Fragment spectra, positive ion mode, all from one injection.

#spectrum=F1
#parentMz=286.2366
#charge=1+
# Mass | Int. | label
286.2369 | 100.0 | precursor
268.2264 | 43.3 | C16H30NO2+ loss of H2O
70.0654 | 12.0 | C4H8N+
84.0809 | 8.8 | C5H10N+
269.2296 | 8.6 | 
95.0855 | 7.4 | C7H11+
86.0966 | 7.3 | C5H12N+
81.0699 | 6.8 | C6H9+
250.2163 | 6.8 | C16H28NO+ loss of 2 H2O
133.1015 | 5.5 | C10H13+
116.0710 | 5.5 | C5H10NO2+
109.1025 | 5.5 | C8H13+
67.0551 | 4.7 | C5H7+
107.0868 | 4.7 | C8H11+
107.0503 | 4.6 | C7H7O+
86.0608 | 4.6 | C4H8NO+
93.0708 | 4.5 | C7H9+
69.0707 | 4.3 | C5H9+
121.1028 | 3.9 | 
128.1084 | 3.9 | C7H14NO+
105.0710 | 3.9 | C8H9+
145.1033 | 3.8 | 
Ion C16H32NO3+, likely [M+H]+ of C16H31NO3; structure open. It comes off at 175 s.
Chance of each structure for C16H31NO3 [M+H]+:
CC1NC(CCCCCCCCCC(=O)O)CCC1O (in silico): 13%
not listed: 87%

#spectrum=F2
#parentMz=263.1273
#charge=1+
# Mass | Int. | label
139.0756 | 100.0 | C8H11O2+
93.0699 | 55.0 | C7H9+
127.0755 | 45.5 | C7H11O2+
217.1224 | 40.2 | C14H17O2+ loss of CH2O2
111.0805 | 37.1 | C7H11O+
125.0599 | 32.5 | C7H9O2+
91.0543 | 28.0 | C7H7+
263.1270 | 27.6 | precursor
79.0544 | 26.8 | C6H7+
137.0601 | 23.1 | C8H9O2+
245.1170 | 19.4 | C15H17O3+ loss of H2O
55.0183 | 18.5 | C3H3O+
83.0856 | 15.2 | C6H11+
123.0442 | 14.6 | C7H7O2+
107.0492 | 14.5 | C7H7O+
105.0698 | 13.6 | C8H9+
109.0649 | 13.5 | C7H9O+
81.0700 | 13.2 | C6H9+
135.0805 | 12.4 | C9H11O+
123.0805 | 11.7 | C8H11O+
95.0855 | 11.2 | C7H11+
140.0790 | 10.4 | 
Ion formula C15H19O4+; adduct and structure open. It comes off at 179 s.

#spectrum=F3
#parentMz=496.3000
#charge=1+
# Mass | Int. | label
184.0736 | 100.0 | C5H15NO4P+
104.1070 | 34.7 | C5H14NO+
126.0221 | 26.7 | 
86.0965 | 17.0 | C5H12N+
185.0774 | 6.0 | 
125.0000 | 5.6 | C2H6O4P+
70.0654 | 4.1 | C4H8N+
Ion C23H47NO8P+, likely [M+H]+ of C23H46NO8P; structure open. It comes off at 190 s.

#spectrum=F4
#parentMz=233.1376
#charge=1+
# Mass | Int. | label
133.1013 | 100.0 | C10H13+
151.1118 | 64.8 | C10H15O+ loss of CH6O4
215.1275 | 36.3 | C11H19O4+ loss of H2O
109.1012 | 27.8 | C8H13+
179.1068 | 22.4 | C11H15O2+ loss of 3 H2O
161.0960 | 18.5 | C11H13O+ loss of H8O4
91.0542 | 18.3 | C7H7+
107.0856 | 16.9 | C8H11+
105.0711 | 13.1 | C8H9+
134.1048 | 12.2 | 
169.1225 | 10.6 | C10H17O2+ loss of CH2O2 + H2O
81.0701 | 10.6 | C6H9+
152.1173 | 10.3 | 
93.0699 | 8.9 | C7H9+
67.0546 | 8.9 | C5H7+
84.0816 | 8.6 | 
121.0648 | 7.7 | 
197.1206 | 7.4 | 
123.1172 | 6.7 | C9H15+
216.1365 | 6.3 | 
119.0858 | 6.1 | C9H11+
69.0702 | 6.1 | 
Level 3: related to the [M+H]+ ion of Hydroxysebacic acid, O=C(O)CCCCCCC(O)CC(=O)O, with +CH2 (+14.0157 Da). Formula C11H20O5, [M+H]+. The formula is firmer than the structure. It comes off at 166 s.

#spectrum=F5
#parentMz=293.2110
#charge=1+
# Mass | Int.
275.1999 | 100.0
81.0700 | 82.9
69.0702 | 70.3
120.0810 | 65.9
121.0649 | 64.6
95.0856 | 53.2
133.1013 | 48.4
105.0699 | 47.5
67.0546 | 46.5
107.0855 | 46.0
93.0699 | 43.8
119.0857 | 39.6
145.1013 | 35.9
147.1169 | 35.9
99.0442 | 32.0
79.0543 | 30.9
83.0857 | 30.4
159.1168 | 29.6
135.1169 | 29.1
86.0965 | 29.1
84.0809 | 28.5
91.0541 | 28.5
No annotation. It comes off at 174 s.

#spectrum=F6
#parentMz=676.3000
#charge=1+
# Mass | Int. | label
120.0809 | 100.0 | C8H10N+
207.1130 | 31.0 | C11H15N2O2+
86.0965 | 30.4 | C5H12N+
70.0654 | 25.8 | C4H8N+
277.1176 | 20.3 | C14H17N2O4+
249.1232 | 18.1 | C13H17N2O3+
235.1113 | 17.7 | C17H15O+
72.0811 | 11.4 | C4H10N+
166.0866 | 10.3 | C9H12NO2+
121.0845 | 9.3 | 
346.1454 | 8.7 | C22H20NO3+
186.0940 | 8.0 | 
84.0816 | 7.7 | C5H10N+
116.0721 | 7.4 | 
102.0561 | 6.9 | C4H8NO2+
364.1577 | 6.4 | 
110.0724 | 6.3 | 
129.1041 | 6.1 | 
84.0451 | 5.7 | C4H6NO+
180.1045 | 5.5 | 
208.1195 | 5.3 | 
87.0561 | 4.9 | C3H7N2O+
Ion C35H42N5O9+, likely [M+H]+ of C35H41N5O9; structure open. It comes off at 191 s.
Chance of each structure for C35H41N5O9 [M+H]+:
NC(Cc1ccccc1)C(=O)NC(CCC(=O)O)C(=O)NC(CO)C(=O)NC(Cc1ccccc1)C(=O)NC(Cc1ccccc1)C(=O)O (in silico): 19%
NC(CO)C(=O)NC(Cc1ccccc1)C(=O)NC(CCC(=O)O)C(=O)NC(Cc1ccccc1)C(=O)NC(Cc1ccccc1)C(=O)O (in silico): 3%
not listed: 78%

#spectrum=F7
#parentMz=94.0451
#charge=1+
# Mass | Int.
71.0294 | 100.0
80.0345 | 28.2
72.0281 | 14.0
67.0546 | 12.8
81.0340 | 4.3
Unassigned. It comes off at 168 s.

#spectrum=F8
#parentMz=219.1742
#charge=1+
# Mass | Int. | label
219.1743 | 100.0 | precursor
203.1432 | 20.4 | C14H19O+ loss of CH4
119.0858 | 4.8 | C9H11+
84.0817 | 4.6 | 
81.0700 | 4.2 | C6H9+
95.0865 | 4.2 | C7H11+
93.0709 | 3.9 | C7H9+
161.1326 | 3.5 | C12H17+ loss of C3H6O
105.0700 | 2.8 | C8H9+
133.1029 | 2.7 | 
175.1504 | 2.5 | 
121.1027 | 2.3 | 
173.1349 | 2.1 | 
131.0873 | 2.0 | 
91.0552 | 1.9 | C7H7+
107.0867 | 1.8 | C8H11+
145.1027 | 1.8 | 
185.1346 | 1.8 | 
83.0865 | 1.7 | C6H11+
204.1492 | 1.7 | 
159.1183 | 1.7 | 
79.0551 | 1.7 | C6H7+
Level 4: C15H23O+. It comes off at 187 s.

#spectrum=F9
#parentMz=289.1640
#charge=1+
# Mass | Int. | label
217.1223 | 100.0 | C14H17O2+ loss of H8O4
235.1327 | 76.0 | C14H19O3+ loss of 3 H2O
121.0649 | 72.2 | C8H9O+
253.1430 | 45.0 | C14H21O4+ loss of 2 H2O
193.1226 | 38.3 | C12H17O2+ loss of C2H8O4
211.1329 | 33.8 | C12H19O3+ loss of C2H6O3
147.1170 | 33.7 | C11H15+
95.0855 | 28.5 | C7H11+
175.1118 | 28.4 | C12H15O+
199.1119 | 27.8 | C14H15O+ loss of H10O5
189.1276 | 26.3 | C13H17O+
139.0756 | 23.3 | C8H11O2+
109.0648 | 21.6 | C7H9O+
93.0699 | 21.4 | C7H9+
218.1255 | 20.8 | 
207.1380 | 18.3 | C13H19O2+ loss of CH6O4
81.0700 | 18.0 | C6H9+
169.1223 | 16.9 | C10H17O2+
97.0648 | 16.9 | C6H9O+
165.1274 | 15.2 | C11H17O+
236.1359 | 14.9 | 
171.1168 | 14.8 | C13H15+
Ion C14H25O6+, likely [M+H]+ of C14H24O6; structure open. It comes off at 167 s.
Chance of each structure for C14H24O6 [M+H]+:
3,10-dihydroxy-4,9-dimethyldodec-6-enedioic acid, CC(CC=CCC(C)C(O)CC(=O)O)C(O)CC(=O)O: 30%
not listed: 70%

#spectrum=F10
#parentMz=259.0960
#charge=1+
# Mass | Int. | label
139.0392 | 100.0 | C7H7O3+
259.0960 | 18.9 | precursor
107.0492 | 16.8 | C7H7O+
153.0547 | 11.8 | C8H9O3+
140.0425 | 8.8 | 
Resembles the [M+H]+ spectrum of Afzelechin (Oc1ccc(C2Oc3cc(O)cc(O)c3CC2O)cc1, m/z 275.0914); the precursor differs by -O. Formula C15H14O4, [M+H]+. The scaffold is a hypothesis. It comes off at 186 s.

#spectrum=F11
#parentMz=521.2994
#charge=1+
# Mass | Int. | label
86.0965 | 100.0 | C5H12N+
277.1178 | 39.7 | C14H17N2O4+
199.1808 | 36.3 | C11H23N2O+
227.1755 | 24.4 | C12H23N2O2+
166.0863 | 23.6 | C9H12NO2+
120.0809 | 16.1 | C8H10N+
231.1128 | 15.3 | C13H15N2O2+
243.1337 | 9.7 | C11H19N2O4+
70.0654 | 7.8 | C4H8N+
215.1391 | 7.0 | C10H19N2O3+
295.1281 | 6.9 | C14H19N2O5+
278.1209 | 6.6 | 
87.1007 | 5.9 | 
84.0446 | 5.5 | C4H6NO+
356.2183 | 5.0 | C17H30N3O5+
102.0550 | 5.0 | C4H8NO2+
72.0810 | 4.5 | C4H10N+
200.1845 | 4.4 | 
84.0809 | 4.2 | C5H10N+
228.1784 | 4.1 | 
Ion C26H41N4O7+, likely [M+H]+ of C26H40N4O7; structure open. It comes off at 173 s.
Chance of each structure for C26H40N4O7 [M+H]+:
CCC(C)C(N)C(=O)NC(C(=O)NC(CCC(=O)O)C(=O)NC(Cc1ccccc1)C(=O)O)C(C)CC (in silico): 11%
CCC(C)C(N)C(=O)NC(CC(C)C)C(=O)NC(CCC(=O)O)C(=O)NC(Cc1ccccc1)C(=O)O (in silico): 4%
CCC(C)C(NC(=O)C(N)CC(C)C)C(=O)NC(CCC(=O)O)C(=O)NC(Cc1ccccc1)C(=O)O (in silico): 4%
not listed: 81%

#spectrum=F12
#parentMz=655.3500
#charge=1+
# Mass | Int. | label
120.0809 | 100.0 | C8H10N+
86.0965 | 39.2 | C5H12N+
276.1337 | 34.5 | C14H18N3O3+
165.1023 | 32.8 | C9H13N2O+
187.1444 | 32.6 | C9H19N2O2+
215.1392 | 21.4 | C10H19N2O3+
70.0654 | 18.3 | C4H8N+
359.1714 | 17.5 | 
377.1826 | 12.0 | C18H25N4O5+
72.0811 | 11.2 | C4H10N+
259.1074 | 10.7 | C14H15N2O3+
121.0845 | 8.7 | 
84.0808 | 7.0 | C5H10N+
84.0446 | 7.0 | C4H6NO+
101.0711 | 6.9 | C4H9N2O+
242.0811 | 6.6 | C14H12NO3+
212.1037 | 6.5 | C9H14N3O3+
136.0759 | 6.0 | C8H10NO+
166.0885 | 5.0 | 
74.0610 | 4.5 | C3H8NO+
277.1419 | 4.5 | 
360.1801 | 4.0 | 
Ion C33H47N6O8+, likely [M+H]+ of C33H46N6O8; structure open. It comes off at 182 s.

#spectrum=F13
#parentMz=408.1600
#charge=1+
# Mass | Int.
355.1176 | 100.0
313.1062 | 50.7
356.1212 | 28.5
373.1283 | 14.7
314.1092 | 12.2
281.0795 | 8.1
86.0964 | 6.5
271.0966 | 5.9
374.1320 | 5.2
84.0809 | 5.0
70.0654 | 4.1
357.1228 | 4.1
No annotation. It comes off at 187 s.

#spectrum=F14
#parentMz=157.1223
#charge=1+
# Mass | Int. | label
69.0702 | 100.0 | C5H9+ loss of C4H8O2
111.1169 | 19.9 | C8H15+ loss of CH2O2
125.0027 | 11.8 | 
55.0547 | 9.8 | C4H7+
139.1120 | 9.1 | C9H15O+ loss of H2O
70.0735 | 7.3 | 
128.9509 | 5.7 | 
55.9349 | 5.5 | 
97.0076 | 4.9 | 
146.9615 | 4.7 | 
81.0701 | 4.2 | C6H9+ loss of C3H8O2
121.1012 | 4.0 | 
Ion C9H17O2+, likely [M+H]+ of C9H16O2; structure open. It comes off at 192 s.
Chance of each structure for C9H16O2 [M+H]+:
Delta-nonalactone, CCCCC1CCCC(=O)O1: 29%
3-Methyl-4-octanolide, CCCCC1OC(=O)CC1C: 8%
-Nonanolactone, CCCCCC1CCC(=O)O1: 6%
5-butyl-3-methyloxolan-2-one, CCCCC1CC(C)C(=O)O1: 4%
7-propyloxepan-2-one, CCCC1CCCCC(=O)O1: 4%
not listed: 49%

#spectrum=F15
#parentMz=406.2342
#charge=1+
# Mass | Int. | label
213.1599 | 100.0 | C11H21N2O2+
86.0965 | 48.0 | C5H12N+
169.1337 | 40.5 | C9H17N2O+
241.1545 | 21.1 | C12H21N2O3+
112.1122 | 20.9 | C7H14N+
84.0809 | 14.2 | C5H10N+
70.0654 | 13.5 | C4H8N+
214.1635 | 13.0 | 
120.0809 | 12.4 | C8H10N+
100.0757 | 9.8 | C5H10NO+
72.0811 | 8.6 | C4H10N+
197.1293 | 8.1 | C10H17N2O2+
127.0867 | 7.2 | C6H11N2O+
116.0708 | 7.1 | C5H10NO2+
137.0601 | 6.9 | C8H9O2+
84.0445 | 6.5 | C4H6NO+
69.0702 | 6.2 | C5H9+
126.1278 | 5.7 | C8H16N+
166.0886 | 5.6 | 
81.0700 | 5.2 | C6H9+
353.2491 | 5.2 | 
170.1374 | 5.0 | 
Ion C21H32N3O5+, likely [M+H]+ of C21H31N3O5; structure open. It comes off at 181 s.

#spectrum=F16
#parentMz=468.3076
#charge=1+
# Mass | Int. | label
468.3074 | 100.0 | precursor
156.0768 | 89.4 | C6H10N3O2+
110.0714 | 71.1 | C5H8N3+
422.3015 | 10.1 | C23H40N3O4+ loss of CH2O2
86.0965 | 6.5 | C5H12N+
95.0604 | 5.7 | C5H7N2+
109.1014 | 5.7 | C8H13+
157.0810 | 5.5 | 
81.0700 | 5.2 | C6H9+
84.0809 | 5.1 | C5H10N+
70.0654 | 5.0 | C4H8N+
67.0546 | 4.4 | C5H7+
112.0870 | 4.3 | C5H10N3+
111.0747 | 4.3 | 
301.1534 | 4.1 | 
423.3035 | 3.9 | 
95.0855 | 3.7 | C7H11+
121.1013 | 3.6 | 
Ion C24H42N3O6+, likely [M+H]+ of C24H41N3O6; structure open. It comes off at 192 s.

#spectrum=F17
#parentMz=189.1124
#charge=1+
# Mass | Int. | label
97.1012 | 100.0 | C7H13+ loss of C2H4O4
125.0963 | 96.6 | C8H13O+ loss of CH2O2 + H2O
83.0856 | 31.5 | C6H11+
55.0547 | 26.8 | C4H7+
189.1125 | 25.6 | precursor
162.0548 | 23.7 | 
107.0856 | 22.7 | C8H11+ loss of CH6O4
167.9771 | 11.5 | 
126.1010 | 9.6 | 
69.0702 | 9.6 | C5H9+
98.1045 | 8.9 | 
67.0546 | 8.3 | C5H7+
69.0338 | 8.2 | C4H5O+
81.0701 | 8.1 | C6H9+
84.0808 | 8.1 | 
135.0813 | 6.6 | C9H11O+ loss of 3 H2O
79.0543 | 6.2 | C6H7+
139.9822 | 5.8 | 
95.0865 | 5.7 | 
93.0708 | 5.1 | C7H9+ loss of C2H8O4
73.0656 | 4.4 | 
143.1084 | 4.3 | 
Neutral formula C9H16O4 ([M+H]+); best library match Azelaic acid, SMILES O=C(O)CCCCCCCC(=O)O. Lipid shorthand: FA 9:1;O2. A positional isomer or stereoisomer could give the same spectrum. It comes off at 170 s.

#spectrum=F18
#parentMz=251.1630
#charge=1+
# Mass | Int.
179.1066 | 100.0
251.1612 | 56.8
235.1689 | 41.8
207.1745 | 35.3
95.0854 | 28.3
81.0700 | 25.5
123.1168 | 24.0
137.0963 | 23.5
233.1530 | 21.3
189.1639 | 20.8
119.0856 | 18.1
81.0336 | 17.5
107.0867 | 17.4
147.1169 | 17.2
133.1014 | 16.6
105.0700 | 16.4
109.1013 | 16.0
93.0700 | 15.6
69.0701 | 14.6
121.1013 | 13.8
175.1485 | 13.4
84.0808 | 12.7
No confident match or formula. It comes off at 187 s.

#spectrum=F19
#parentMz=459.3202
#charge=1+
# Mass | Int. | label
86.0965 | 100.0 | C5H12N+
233.1494 | 40.9 | C10H21N2O4+
199.1807 | 36.5 | C11H23N2O+
74.0603 | 25.5 | C3H8NO+
70.0654 | 17.1 | C4H8N+
227.1755 | 14.7 | C12H23N2O2+
72.0810 | 13.3 | C4H10N+
187.1443 | 10.6 | C9H19N2O2+
215.1389 | 10.3 | C10H19N2O3+
132.1023 | 9.4 | C6H14NO2+
116.0706 | 9.2 | C5H10NO2+
84.0809 | 8.4 | C5H10N+
120.0810 | 7.8 | C8H10N+
328.2228 | 6.4 | C16H30N3O4+
234.1520 | 6.2 | 
84.0445 | 5.9 | C4H6NO+
162.1125 | 5.1 | C7H16NO3+
87.0998 | 4.2 | 
200.1845 | 4.1 | 
102.0550 | 4.0 | C4H8NO2+
Ion C22H43N4O6+, likely [M+H]+ of C22H42N4O6; structure open. Likely class: Polypeptides. It comes off at 167 s.

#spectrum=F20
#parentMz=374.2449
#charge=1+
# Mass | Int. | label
219.1743 | 100.0 | C15H23O+
156.0768 | 77.2 | C6H10N3O2+
110.0714 | 18.2 | C5H8N3+
220.1777 | 18.2 | 
374.2451 | 9.1 | precursor
157.0808 | 5.1 | 
70.0654 | 4.8 | C4H8N+
Ion C21H32N3O3+, likely [M+H]+ of C21H31N3O3; structure open. Likely class: Carboxylic acids and derivatives. It comes off at 193 s.
Chance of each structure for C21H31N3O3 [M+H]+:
CC(C)(C)c1cc(CNC(Cc2cnc[nH]2)C(=O)O)cc(C(C)(C)C)c1O (in silico): 20%
not listed: 80%

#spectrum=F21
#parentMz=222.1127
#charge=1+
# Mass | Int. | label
138.0552 | 100.0 | C7H8NO2+ loss of C5H8O
194.1178 | 66.3 | C11H16NO2+ loss of CO
110.0602 | 47.2 | C6H8NO+
82.0653 | 47.1 | C5H8N+
148.1122 | 35.2 | C10H14N+ loss of C2H2O3
94.0652 | 22.7 | C6H8N+
155.9748 | 19.1 | 
222.1126 | 18.1 | precursor
113.0598 | 15.7 | C6H9O2+
200.9724 | 14.6 | 
177.9565 | 13.8 | 
67.0546 | 13.4 | C5H7+
93.0699 | 13.0 | C7H9+
95.0856 | 12.3 | C7H11+
195.1216 | 11.2 | 
81.0701 | 10.5 | C6H9+
95.0491 | 10.2 | C6H7O+
139.0591 | 9.4 | 
84.0809 | 8.7 | C5H10N+
156.9826 | 7.8 | 
107.0858 | 7.2 | C8H11+
69.0707 | 6.2 | C5H9+
Ion formula C12H16NO3+; adduct and structure open. It comes off at 187 s.

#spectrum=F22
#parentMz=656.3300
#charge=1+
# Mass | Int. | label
120.0809 | 100.0 | C8H10N+
187.1443 | 58.9 | C9H19N2O2+
277.1177 | 43.6 | C14H17N2O4+
86.0965 | 41.2 | C5H12N+
249.1231 | 37.2 | C13H17N2O3+
215.1391 | 31.4 | C10H19N2O3+
360.1554 | 25.1 | C18H22N3O5+
378.1657 | 24.9 | C18H24N3O6+
70.0654 | 10.3 | C4H8N+
213.0907 | 9.0 | C14H13O2+
121.0842 | 8.9 | 
72.0811 | 8.6 | C4H10N+
102.0551 | 8.5 | C4H8NO2+
166.0863 | 7.7 | C9H12NO2+
84.0453 | 7.6 | C4H6NO+
278.1210 | 7.3 | 
74.0603 | 7.1 | C3H8NO+
361.1586 | 6.9 | 
101.0710 | 6.8 | C4H9N2O+
279.1699 | 6.4 | C15H23N2O3+
473.2410 | 6.2 | 
379.1687 | 6.0 | 
Ion C33H46N5O9+, likely [M+H]+ of C33H45N5O9; structure open. It comes off at 186 s.
Chance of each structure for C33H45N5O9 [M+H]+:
CCC(C)C(NC(=O)C(NC(=O)C(CCC(=O)O)NC(=O)C(N)Cc1ccccc1)C(C)O)C(=O)NC(Cc1ccccc1)C(=O)O (in silico): 7%
CC(C)CC(NC(=O)C(NC(=O)C(CCC(=O)O)NC(=O)C(N)Cc1ccccc1)C(C)O)C(=O)NC(Cc1ccccc1)C(=O)O (in silico): 6%
not listed: 87%

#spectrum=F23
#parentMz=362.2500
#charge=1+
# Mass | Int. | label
291.1949 | 100.0 | C18H27O3+ loss of H9NO3
81.0701 | 73.9 | C6H9+
137.0963 | 61.4 | C9H13O+
309.2061 | 58.0 | C18H29O4+ loss of 2 H2O + NH3
107.0855 | 51.2 | C8H11+
273.1843 | 44.5 | C18H25O2+ loss of H11NO4
86.0966 | 43.7 | 
95.0856 | 40.7 | C7H11+
121.1028 | 40.6 | 
125.0964 | 39.3 | C8H13O+
109.1013 | 39.0 | C8H13+
173.1198 | 38.3 | C12H15N+•
93.0700 | 36.9 | C7H9+
69.0702 | 35.1 | C5H9+
119.0856 | 34.5 | C9H11+
147.1171 | 34.2 | C11H15+
70.0655 | 33.9 | 
84.0809 | 33.0 | 
105.0700 | 31.4 | C8H9+
123.0804 | 26.4 | C8H11O+
133.1031 | 26.3 | 
97.1013 | 26.2 | C7H13+
Ion formula C18H36NO6+; adduct and structure open. It comes off at 177 s.

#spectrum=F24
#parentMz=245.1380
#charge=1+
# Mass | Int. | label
191.1069 | 100.0 | C12H15O2+ loss of 3 H2O
181.1224 | 99.7 | C11H17O2+ loss of CH2O2 + H2O
111.0442 | 83.5 | C6H7O2+
163.1117 | 74.8 | C11H15O+ loss of CH6O4
227.1277 | 70.0 | C12H19O4+ loss of H2O
153.1275 | 32.0 | C10H17O+ loss of C2H4O4
109.1013 | 26.2 | C8H13+
135.1171 | 25.9 | C10H15+
121.1013 | 21.1 | 
67.0546 | 20.4 | C5H7+
173.0961 | 20.4 | C12H13O+ loss of H8O4
111.0807 | 19.9 | C7H11O+
147.1169 | 19.4 | C11H15+ loss of CH6O5
86.0965 | 18.6 | 
192.1103 | 18.1 | 
209.1172 | 17.9 | C12H17O3+ loss of 2 H2O
145.1033 | 16.5 | 
182.1258 | 14.4 | 
107.0856 | 14.2 | C8H11+
83.0493 | 14.1 | C5H7O+
93.0699 | 13.1 | C7H9+
81.0701 | 12.4 | C6H9+
Formula C12H20O5 ([M+H]+), rings plus double bonds: 3. No structure assigned. It comes off at 185 s.

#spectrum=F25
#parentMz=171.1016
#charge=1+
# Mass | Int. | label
97.1012 | 100.0 | C7H13+ loss of C2H2O3
55.0547 | 93.6 | C4H7+
83.0856 | 60.9 | C6H11+ loss of C3H4O3
125.0962 | 24.5 | C8H13O+ loss of CH2O2
107.0856 | 22.9 | C8H11+ loss of CH2O2 + H2O
79.0544 | 18.4 | C6H7+ loss of C3H8O3
81.0700 | 18.2 | C6H9+ loss of C3H6O3
69.0702 | 14.5 | C5H9+
67.0546 | 14.4 | C5H7+
89.0709 | 13.0 | 
69.0338 | 12.1 | C4H5O+
98.1045 | 9.7 | 
55.0183 | 8.7 | C3H3O+
72.0447 | 8.4 | 
83.0493 | 5.8 | C5H7O+ loss of C4H8O2
84.0889 | 5.7 | 
56.0580 | 5.3 | 
93.0699 | 4.5 | C7H9+ loss of C2H6O3
Ion formula C9H15O3+; adduct and structure open. Likely class: Lactones. It comes off at 170 s.

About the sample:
Organism or sample type: Mus musculus
Acquired on: Q Exactive
Sample metadata: time: age 10 weeks; method: RPLC positive mode Q Exactive; genotype: Ldlr knockout; medium: high-fat diet; health: obstructive sleep apnea model; treatment: intermittent hypoxia and hypercapnia; material: feces
Data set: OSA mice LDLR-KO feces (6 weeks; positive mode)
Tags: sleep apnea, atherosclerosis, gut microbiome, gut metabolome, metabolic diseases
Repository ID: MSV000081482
